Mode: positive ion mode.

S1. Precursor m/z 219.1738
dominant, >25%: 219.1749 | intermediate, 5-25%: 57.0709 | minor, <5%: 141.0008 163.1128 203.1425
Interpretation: Likely formula C15H22O ([M+H]+, ion C15H23O+). It comes off at 15.6 min. Collision energy 30.
Structure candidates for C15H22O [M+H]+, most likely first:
3,5-Di-tert-butylbenzaldehyde, CC(C)(C)c1cc(C=O)cc(C(C)(C)C)c1 0.20
other 0.80
Peak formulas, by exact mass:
m/z 57.0709 C4H9+
m/z 163.1128 C11H15O+
m/z 219.1749 C15H23O+ (precursor)

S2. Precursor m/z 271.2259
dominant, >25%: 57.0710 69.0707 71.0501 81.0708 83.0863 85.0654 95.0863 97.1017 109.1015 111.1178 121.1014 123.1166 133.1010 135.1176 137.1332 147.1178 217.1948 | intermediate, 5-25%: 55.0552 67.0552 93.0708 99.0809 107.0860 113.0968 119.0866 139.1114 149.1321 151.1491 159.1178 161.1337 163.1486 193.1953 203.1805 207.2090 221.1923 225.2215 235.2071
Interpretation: Likely formula C16H30O3 ([M+H]+, ion C16H31O3+). Likely class: Fatty Acyls. It comes off at 15.9 min. Collision energy 30.
Peak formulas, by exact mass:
m/z 55.0552 C4H7+
m/z 57.0710 C4H9+
m/z 67.0552 C5H7+
m/z 69.0707 C5H9+
m/z 71.0501 C4H7O+
m/z 81.0708 C6H9+
m/z 83.0863 C6H11+
m/z 85.0654 C5H9O+
m/z 93.0708 C7H9+
m/z 95.0863 C7H11+
m/z 97.1017 C7H13+
m/z 99.0809 C6H11O+
m/z 107.0860 C8H11+
m/z 109.1015 C8H13+
m/z 111.1178 C8H15+
m/z 113.0968 C7H13O+
m/z 119.0866 C9H11+
m/z 121.1014 C9H13+
m/z 123.1166 C9H15+
m/z 133.1010 C10H13+
m/z 135.1176 C10H15+
m/z 137.1332 C10H17+
m/z 139.1114 C9H15O+
m/z 147.1178 C11H15+
m/z 149.1321 C11H17+
m/z 151.1491 C11H19+
m/z 193.1953 C14H25+
m/z 203.1805 C15H23+
m/z 225.2215 C15H29O+
m/z 235.2071 C16H27O+

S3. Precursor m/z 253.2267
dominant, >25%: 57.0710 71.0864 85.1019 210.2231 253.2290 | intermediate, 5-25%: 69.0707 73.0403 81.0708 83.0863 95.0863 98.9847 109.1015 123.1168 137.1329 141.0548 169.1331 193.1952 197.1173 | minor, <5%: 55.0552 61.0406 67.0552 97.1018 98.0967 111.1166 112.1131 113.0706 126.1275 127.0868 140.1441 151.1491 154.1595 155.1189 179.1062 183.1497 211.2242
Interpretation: Composition C15H29N2O+; not identified further. Another ion of the same compound would help confirm this. It comes off at 15.8 min. Collision energy 30.
Peak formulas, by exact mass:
m/z 57.0710 C4H9+
m/z 67.0552 C5H7+
m/z 69.0707 C5H9+
m/z 71.0864 C5H11+
m/z 73.0403 C2H5N2O+
m/z 81.0708 C6H9+
m/z 83.0863 C6H11+
m/z 85.1019 C6H13+
m/z 95.0863 C7H11+
m/z 97.1018 C7H13+
m/z 98.0967 C6H12N+
m/z 109.1015 C8H13+
m/z 111.1166 C8H15+
m/z 123.1168 C9H15+
m/z 126.1275 C8H16N+
m/z 127.0868 C6H11N2O+
m/z 137.1329 C10H17+
m/z 183.1497 C10H19N2O+
m/z 193.1952 C14H25+
m/z 210.2231 C14H28N+
m/z 253.2290 C15H29N2O+ (precursor)

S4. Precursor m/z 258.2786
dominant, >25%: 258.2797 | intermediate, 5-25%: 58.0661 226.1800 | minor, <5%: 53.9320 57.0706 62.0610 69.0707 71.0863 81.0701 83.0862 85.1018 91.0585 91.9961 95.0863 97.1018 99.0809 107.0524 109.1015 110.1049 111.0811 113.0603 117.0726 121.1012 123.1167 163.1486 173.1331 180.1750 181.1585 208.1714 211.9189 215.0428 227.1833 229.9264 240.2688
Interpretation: Composition C16H36NO+; not identified further. It comes off at 16.0 min. Collision energy 30.
Peak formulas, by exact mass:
m/z 57.0706 C4H9+
m/z 58.0661 C3H8N+
m/z 62.0610 C2H8NO+
m/z 69.0707 C5H9+
m/z 71.0863 C5H11+
m/z 81.0701 C6H9+
m/z 83.0862 C6H11+
m/z 85.1018 C6H13+
m/z 95.0863 C7H11+
m/z 97.1018 C7H13+
m/z 99.0809 C6H11O+
m/z 109.1015 C8H13+
m/z 123.1167 C9H15+
m/z 240.2688 C16H34N+
m/z 258.2797 C16H36NO+ (precursor)

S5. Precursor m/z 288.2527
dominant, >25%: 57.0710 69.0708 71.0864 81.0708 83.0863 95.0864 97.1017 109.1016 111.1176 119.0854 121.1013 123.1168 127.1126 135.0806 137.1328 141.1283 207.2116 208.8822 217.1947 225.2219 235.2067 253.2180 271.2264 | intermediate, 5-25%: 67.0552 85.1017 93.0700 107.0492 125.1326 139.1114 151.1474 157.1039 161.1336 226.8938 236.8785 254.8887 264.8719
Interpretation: Likely formula C16H30O3 ([M+NH4]+, ion C16H34NO3+). It comes off at 16.1 min. Collision energy 30.
Peak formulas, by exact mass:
m/z 57.0710 C4H9+
m/z 67.0552 C5H7+
m/z 69.0708 C5H9+
m/z 71.0864 C5H11+
m/z 81.0708 C6H9+
m/z 83.0863 C6H11+
m/z 85.1017 C6H13+
m/z 93.0700 C7H9+
m/z 95.0864 C7H11+
m/z 97.1017 C7H13+
m/z 107.0492 C7H7O+
m/z 109.1016 C8H13+
m/z 111.1176 C8H15+
m/z 119.0854 C9H11+
m/z 121.1013 C9H13+
m/z 123.1168 C9H15+
m/z 125.1326 C9H17+
m/z 127.1126 C8H15O+
m/z 135.0806 C9H11O+
m/z 137.1328 C10H17+
m/z 139.1114 C9H15O+
m/z 141.1283 C9H17O+
m/z 207.2116 C15H27+
m/z 225.2219 C15H29O+
m/z 235.2067 C16H27O+
m/z 253.2180 C16H29O2+

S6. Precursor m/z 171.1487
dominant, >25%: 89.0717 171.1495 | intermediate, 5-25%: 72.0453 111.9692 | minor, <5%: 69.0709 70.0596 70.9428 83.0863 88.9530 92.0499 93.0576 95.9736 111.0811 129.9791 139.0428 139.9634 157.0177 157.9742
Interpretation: Likely formula C9H18N2O ([M+H]+, ion C9H19N2O+). It comes off at 15.9 min. Collision energy 30.
Structure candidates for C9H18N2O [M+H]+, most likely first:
3-Cyclohexyl-1,1-dimethylurea, CN(C)C(=O)NC1CCCCC1 0.34
other 0.66
Peak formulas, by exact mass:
m/z 69.0709 C5H9+
m/z 72.0453 C3H6NO+
m/z 83.0863 C6H11+
m/z 89.0717 C3H9N2O+
m/z 92.0499 C6H6N+
m/z 171.1495 C9H19N2O+ (precursor)

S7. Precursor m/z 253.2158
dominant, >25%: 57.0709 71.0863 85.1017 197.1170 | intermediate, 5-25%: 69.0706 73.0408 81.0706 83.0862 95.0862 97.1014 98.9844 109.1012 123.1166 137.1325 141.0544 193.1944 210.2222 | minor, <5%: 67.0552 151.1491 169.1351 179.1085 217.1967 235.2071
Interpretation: Composition C16H29O2+; not identified further. It comes off at 16.2 min. Collision energy 30.
Peak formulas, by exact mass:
m/z 57.0709 C4H9+
m/z 67.0552 C5H7+
m/z 69.0706 C5H9+
m/z 71.0863 C5H11+
m/z 81.0706 C6H9+
m/z 83.0862 C6H11+
m/z 85.1017 C6H13+
m/z 95.0862 C7H11+
m/z 97.1014 C7H13+
m/z 109.1012 C8H13+
m/z 123.1166 C9H15+
m/z 137.1325 C10H17+
m/z 217.1967 C16H25+

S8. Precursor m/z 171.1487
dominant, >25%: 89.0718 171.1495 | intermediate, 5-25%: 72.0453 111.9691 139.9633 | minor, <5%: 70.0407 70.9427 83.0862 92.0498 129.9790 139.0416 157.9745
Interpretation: Likely formula C9H18N2O ([M+H]+, ion C9H19N2O+). It comes off at 15.7 min. Collision energy 30.
Structure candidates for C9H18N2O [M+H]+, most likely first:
3-Cyclohexyl-1,1-dimethylurea, CN(C)C(=O)NC1CCCCC1 0.34
other 0.66
Peak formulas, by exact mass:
m/z 72.0453 C3H6NO+
m/z 83.0862 C6H11+
m/z 89.0718 C3H9N2O+
m/z 92.0498 C6H6N+
m/z 171.1495 C9H19N2O+ (precursor)

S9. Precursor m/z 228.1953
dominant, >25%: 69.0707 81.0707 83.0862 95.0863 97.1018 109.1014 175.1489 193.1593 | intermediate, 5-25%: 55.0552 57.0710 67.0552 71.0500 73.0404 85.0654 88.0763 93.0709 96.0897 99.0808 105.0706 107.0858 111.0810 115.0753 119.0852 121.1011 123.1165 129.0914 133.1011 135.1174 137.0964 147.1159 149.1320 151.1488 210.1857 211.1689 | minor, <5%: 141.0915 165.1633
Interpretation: Composition C13H26NO2+; not identified further. Likely class: Fatty Acyls. It comes off at 15.8 min. Collision energy 30.
Peak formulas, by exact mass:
m/z 55.0552 C4H7+
m/z 57.0710 C4H9+
m/z 67.0552 C5H7+
m/z 69.0707 C5H9+
m/z 71.0500 C4H7O+
m/z 81.0707 C6H9+
m/z 83.0862 C6H11+
m/z 85.0654 C5H9O+
m/z 88.0763 C4H10NO+
m/z 93.0709 C7H9+
m/z 95.0863 C7H11+
m/z 97.1018 C7H13+
m/z 99.0808 C6H11O+
m/z 105.0706 C8H9+
m/z 107.0858 C8H11+
m/z 109.1014 C8H13+
m/z 111.0810 C7H11O+
m/z 115.0753 C6H11O2+
m/z 119.0852 C9H11+
m/z 121.1011 C9H13+
m/z 123.1165 C9H15+
m/z 129.0914 C7H13O2+
m/z 133.1011 C10H13+
m/z 135.1174 C10H15+
m/z 141.0915 C8H13O2+
m/z 151.1488 C11H19+
m/z 175.1489 C13H19+
m/z 193.1593 C13H21O+
m/z 210.1857 C13H24NO+

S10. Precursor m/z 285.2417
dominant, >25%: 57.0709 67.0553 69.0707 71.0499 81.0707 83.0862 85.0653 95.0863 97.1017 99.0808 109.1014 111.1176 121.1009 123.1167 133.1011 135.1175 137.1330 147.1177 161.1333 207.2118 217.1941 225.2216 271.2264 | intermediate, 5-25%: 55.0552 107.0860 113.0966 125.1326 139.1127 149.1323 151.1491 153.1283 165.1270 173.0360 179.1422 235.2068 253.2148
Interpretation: Likely formula C17H32O3 ([M+H]+, ion C17H33O3+). It comes off at 15.9 min. Collision energy 30.
Structure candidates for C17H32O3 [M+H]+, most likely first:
methyl 12-oxohexadecanoate, CCCCC(=O)CCCCCCCCCCC(=O)OC 0.10
methyl 11-oxohexadecanoate, CCCCCC(=O)CCCCCCCCCC(=O)OC 0.03
other 0.87
Peak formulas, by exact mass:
m/z 55.0552 C4H7+
m/z 57.0709 C4H9+
m/z 67.0553 C5H7+
m/z 69.0707 C5H9+
m/z 71.0499 C4H7O+
m/z 81.0707 C6H9+
m/z 83.0862 C6H11+
m/z 85.0653 C5H9O+
m/z 95.0863 C7H11+
m/z 97.1017 C7H13+
m/z 99.0808 C6H11O+
m/z 107.0860 C8H11+
m/z 109.1014 C8H13+
m/z 111.1176 C8H15+
m/z 113.0966 C7H13O+
m/z 121.1009 C9H13+
m/z 123.1167 C9H15+
m/z 125.1326 C9H17+
m/z 133.1011 C10H13+
m/z 135.1175 C10H15+
m/z 137.1330 C10H17+
m/z 139.1127 C9H15O+
m/z 147.1177 C11H15+
m/z 149.1323 C11H17+
m/z 151.1491 C11H19+
m/z 153.1283 C10H17O+
m/z 207.2118 C15H27+
m/z 225.2216 C15H29O+
m/z 235.2068 C16H27O+

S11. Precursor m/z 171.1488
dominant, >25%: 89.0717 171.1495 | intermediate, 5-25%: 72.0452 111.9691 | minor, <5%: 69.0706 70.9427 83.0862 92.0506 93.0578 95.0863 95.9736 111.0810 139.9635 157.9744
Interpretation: Likely formula C9H18N2O ([M+H]+, ion C9H19N2O+). It comes off at 15.5 min. Collision energy 30.
Structure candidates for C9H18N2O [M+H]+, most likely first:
3-Cyclohexyl-1,1-dimethylurea, CN(C)C(=O)NC1CCCCC1 0.34
other 0.66
Peak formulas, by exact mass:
m/z 72.0452 C3H6NO+
m/z 83.0862 C6H11+
m/z 89.0717 C3H9N2O+
m/z 171.1495 C9H19N2O+ (precursor)

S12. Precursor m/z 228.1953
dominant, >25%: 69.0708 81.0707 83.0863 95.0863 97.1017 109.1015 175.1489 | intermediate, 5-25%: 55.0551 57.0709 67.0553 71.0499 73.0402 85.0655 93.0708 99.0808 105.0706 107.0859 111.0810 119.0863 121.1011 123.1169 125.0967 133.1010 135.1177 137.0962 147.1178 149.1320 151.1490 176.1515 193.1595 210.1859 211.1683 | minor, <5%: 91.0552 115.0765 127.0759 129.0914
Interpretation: Composition C13H26NO2+; not identified further. Likely class: Fatty Acyls. It comes off at 16.1 min. Collision energy 30.
Peak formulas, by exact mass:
m/z 55.0551 C4H7+
m/z 57.0709 C4H9+
m/z 67.0553 C5H7+
m/z 69.0708 C5H9+
m/z 71.0499 C4H7O+
m/z 81.0707 C6H9+
m/z 83.0863 C6H11+
m/z 85.0655 C5H9O+
m/z 91.0552 C7H7+
m/z 93.0708 C7H9+
m/z 95.0863 C7H11+
m/z 97.1017 C7H13+
m/z 99.0808 C6H11O+
m/z 105.0706 C8H9+
m/z 107.0859 C8H11+
m/z 109.1015 C8H13+
m/z 111.0810 C7H11O+
m/z 119.0863 C9H11+
m/z 121.1011 C9H13+
m/z 123.1169 C9H15+
m/z 125.0967 C8H13O+
m/z 127.0759 C7H11O2+
m/z 129.0914 C7H13O2+
m/z 133.1010 C10H13+
m/z 135.1177 C10H15+
m/z 147.1178 C11H15+
m/z 151.1490 C11H19+
m/z 175.1489 C13H19+
m/z 193.1595 C13H21O+
m/z 210.1859 C13H24NO+

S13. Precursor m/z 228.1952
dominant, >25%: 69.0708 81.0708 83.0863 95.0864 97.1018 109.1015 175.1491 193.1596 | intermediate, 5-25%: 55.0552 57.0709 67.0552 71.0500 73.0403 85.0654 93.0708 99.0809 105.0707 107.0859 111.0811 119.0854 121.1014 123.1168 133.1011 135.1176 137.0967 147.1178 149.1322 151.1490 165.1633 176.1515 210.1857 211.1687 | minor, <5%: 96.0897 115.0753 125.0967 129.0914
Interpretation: Composition C13H26NO2+; not identified further. Likely class: Fatty Acyls. It comes off at 15.6 min. Collision energy 30.
Peak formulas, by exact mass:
m/z 55.0552 C4H7+
m/z 57.0709 C4H9+
m/z 67.0552 C5H7+
m/z 69.0708 C5H9+
m/z 71.0500 C4H7O+
m/z 81.0708 C6H9+
m/z 83.0863 C6H11+
m/z 85.0654 C5H9O+
m/z 93.0708 C7H9+
m/z 95.0864 C7H11+
m/z 97.1018 C7H13+
m/z 99.0809 C6H11O+
m/z 105.0707 C8H9+
m/z 107.0859 C8H11+
m/z 109.1015 C8H13+
m/z 111.0811 C7H11O+
m/z 119.0854 C9H11+
m/z 121.1014 C9H13+
m/z 123.1168 C9H15+
m/z 125.0967 C8H13O+
m/z 129.0914 C7H13O2+
m/z 133.1011 C10H13+
m/z 135.1176 C10H15+
m/z 147.1178 C11H15+
m/z 149.1322 C11H17+
m/z 151.1490 C11H19+
m/z 175.1491 C13H19+
m/z 193.1596 C13H21O+
m/z 210.1857 C13H24NO+

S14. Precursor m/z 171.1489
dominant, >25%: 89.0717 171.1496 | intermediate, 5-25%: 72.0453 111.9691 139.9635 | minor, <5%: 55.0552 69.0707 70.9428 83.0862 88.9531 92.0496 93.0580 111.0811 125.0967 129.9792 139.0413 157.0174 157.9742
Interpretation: Likely formula C9H18N2O ([M+H]+, ion C9H19N2O+). It comes off at 16.1 min. Collision energy 30.
Structure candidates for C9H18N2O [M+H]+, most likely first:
3-Cyclohexyl-1,1-dimethylurea, CN(C)C(=O)NC1CCCCC1 0.34
other 0.66
Peak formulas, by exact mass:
m/z 69.0707 C5H9+
m/z 72.0453 C3H6NO+
m/z 83.0862 C6H11+
m/z 89.0717 C3H9N2O+
m/z 111.0811 C7H11O+
m/z 171.1496 C9H19N2O+ (precursor)

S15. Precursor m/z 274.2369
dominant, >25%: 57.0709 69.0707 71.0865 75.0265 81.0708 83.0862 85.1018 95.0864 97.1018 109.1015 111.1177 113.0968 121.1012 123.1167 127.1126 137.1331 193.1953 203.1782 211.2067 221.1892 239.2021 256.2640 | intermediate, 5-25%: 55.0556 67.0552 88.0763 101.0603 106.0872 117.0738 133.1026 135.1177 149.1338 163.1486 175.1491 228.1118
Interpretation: Composition C15H32NO3+; not identified further. It comes off at 15.5 min. Collision energy 30.
Peak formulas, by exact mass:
m/z 57.0709 C4H9+
m/z 67.0552 C5H7+
m/z 69.0707 C5H9+
m/z 71.0865 C5H11+
m/z 81.0708 C6H9+
m/z 83.0862 C6H11+
m/z 85.1018 C6H13+
m/z 95.0864 C7H11+
m/z 97.1018 C7H13+
m/z 101.0603 C5H9O2+
m/z 109.1015 C8H13+
m/z 111.1177 C8H15+
m/z 113.0968 C7H13O+
m/z 121.1012 C9H13+
m/z 123.1167 C9H15+
m/z 127.1126 C8H15O+
m/z 133.1026 C10H13+
m/z 135.1177 C10H15+
m/z 137.1331 C10H17+
m/z 149.1338 C11H17+
m/z 163.1486 C12H19+
m/z 175.1491 C13H19+
m/z 193.1953 C14H25+
m/z 211.2067 C14H27O+
m/z 239.2021 C15H27O2+

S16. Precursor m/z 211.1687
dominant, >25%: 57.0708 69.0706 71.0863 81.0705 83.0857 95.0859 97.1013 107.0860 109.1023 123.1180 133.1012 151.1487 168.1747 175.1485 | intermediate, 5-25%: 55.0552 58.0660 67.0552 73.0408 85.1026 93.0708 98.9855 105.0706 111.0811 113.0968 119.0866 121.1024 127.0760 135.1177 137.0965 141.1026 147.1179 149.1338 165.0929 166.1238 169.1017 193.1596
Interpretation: Composition C13H23O2+; not identified further. It comes off at 15.5 min. Collision energy 30.
Peak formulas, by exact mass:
m/z 55.0552 C4H7+
m/z 57.0708 C4H9+
m/z 67.0552 C5H7+
m/z 69.0706 C5H9+
m/z 71.0863 C5H11+
m/z 81.0705 C6H9+
m/z 83.0857 C6H11+
m/z 93.0708 C7H9+
m/z 95.0859 C7H11+
m/z 97.1013 C7H13+
m/z 105.0706 C8H9+
m/z 107.0860 C8H11+
m/z 109.1023 C8H13+
m/z 111.0811 C7H11O+
m/z 113.0968 C7H13O+
m/z 121.1024 C9H13+
m/z 123.1180 C9H15+
m/z 127.0760 C7H11O2+
m/z 133.1012 C10H13+
m/z 135.1177 C10H15+
m/z 137.0965 C9H13O+
m/z 147.1179 C11H15+
m/z 149.1338 C11H17+
m/z 151.1487 C11H19+
m/z 175.1485 C13H19+
m/z 193.1596 C13H21O+

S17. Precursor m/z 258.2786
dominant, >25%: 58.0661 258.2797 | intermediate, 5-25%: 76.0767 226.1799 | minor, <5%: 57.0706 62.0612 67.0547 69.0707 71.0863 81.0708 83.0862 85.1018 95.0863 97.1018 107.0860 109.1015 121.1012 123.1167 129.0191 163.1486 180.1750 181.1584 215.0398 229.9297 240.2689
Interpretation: Composition C16H36NO+; not identified further. It comes off at 15.8 min. Collision energy 30.
Peak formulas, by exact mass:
m/z 57.0706 C4H9+
m/z 58.0661 C3H8N+
m/z 62.0612 C2H8NO+
m/z 69.0707 C5H9+
m/z 71.0863 C5H11+
m/z 76.0767 C3H10NO+
m/z 81.0708 C6H9+
m/z 83.0862 C6H11+
m/z 85.1018 C6H13+
m/z 95.0863 C7H11+
m/z 109.1015 C8H13+
m/z 123.1167 C9H15+
m/z 240.2689 C16H34N+
m/z 258.2797 C16H36NO+ (precursor)

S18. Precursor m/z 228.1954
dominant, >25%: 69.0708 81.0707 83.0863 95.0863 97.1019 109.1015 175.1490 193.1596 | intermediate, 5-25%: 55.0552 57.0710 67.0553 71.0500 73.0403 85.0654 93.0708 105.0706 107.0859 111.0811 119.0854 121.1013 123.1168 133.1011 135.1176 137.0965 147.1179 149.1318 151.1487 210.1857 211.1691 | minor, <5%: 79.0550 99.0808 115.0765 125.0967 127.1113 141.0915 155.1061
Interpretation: Composition C13H26NO2+; not identified further. Likely class: Fatty Acyls. It comes off at 15.9 min. Collision energy 30.
Peak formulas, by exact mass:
m/z 55.0552 C4H7+
m/z 57.0710 C4H9+
m/z 67.0553 C5H7+
m/z 69.0708 C5H9+
m/z 71.0500 C4H7O+
m/z 81.0707 C6H9+
m/z 83.0863 C6H11+
m/z 85.0654 C5H9O+
m/z 93.0708 C7H9+
m/z 95.0863 C7H11+
m/z 97.1019 C7H13+
m/z 99.0808 C6H11O+
m/z 105.0706 C8H9+
m/z 107.0859 C8H11+
m/z 109.1015 C8H13+
m/z 111.0811 C7H11O+
m/z 119.0854 C9H11+
m/z 121.1013 C9H13+
m/z 123.1168 C9H15+
m/z 125.0967 C8H13O+
m/z 133.1011 C10H13+
m/z 135.1176 C10H15+
m/z 147.1179 C11H15+
m/z 151.1487 C11H19+
m/z 175.1490 C13H19+
m/z 193.1596 C13H21O+
m/z 210.1857 C13H24NO+
m/z 211.1691 C13H23O2+

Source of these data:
Sample origin: Homo sapiens
Mass spectrometer: Agilent 6545 QTOF
Preparation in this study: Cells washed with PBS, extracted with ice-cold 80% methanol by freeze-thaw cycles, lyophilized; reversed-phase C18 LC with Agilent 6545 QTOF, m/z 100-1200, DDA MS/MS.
Genotype: control (empty vector)
Extract: 80% methanol
Material: breast cancer cells
Strain: MDA-MB-231
Sample: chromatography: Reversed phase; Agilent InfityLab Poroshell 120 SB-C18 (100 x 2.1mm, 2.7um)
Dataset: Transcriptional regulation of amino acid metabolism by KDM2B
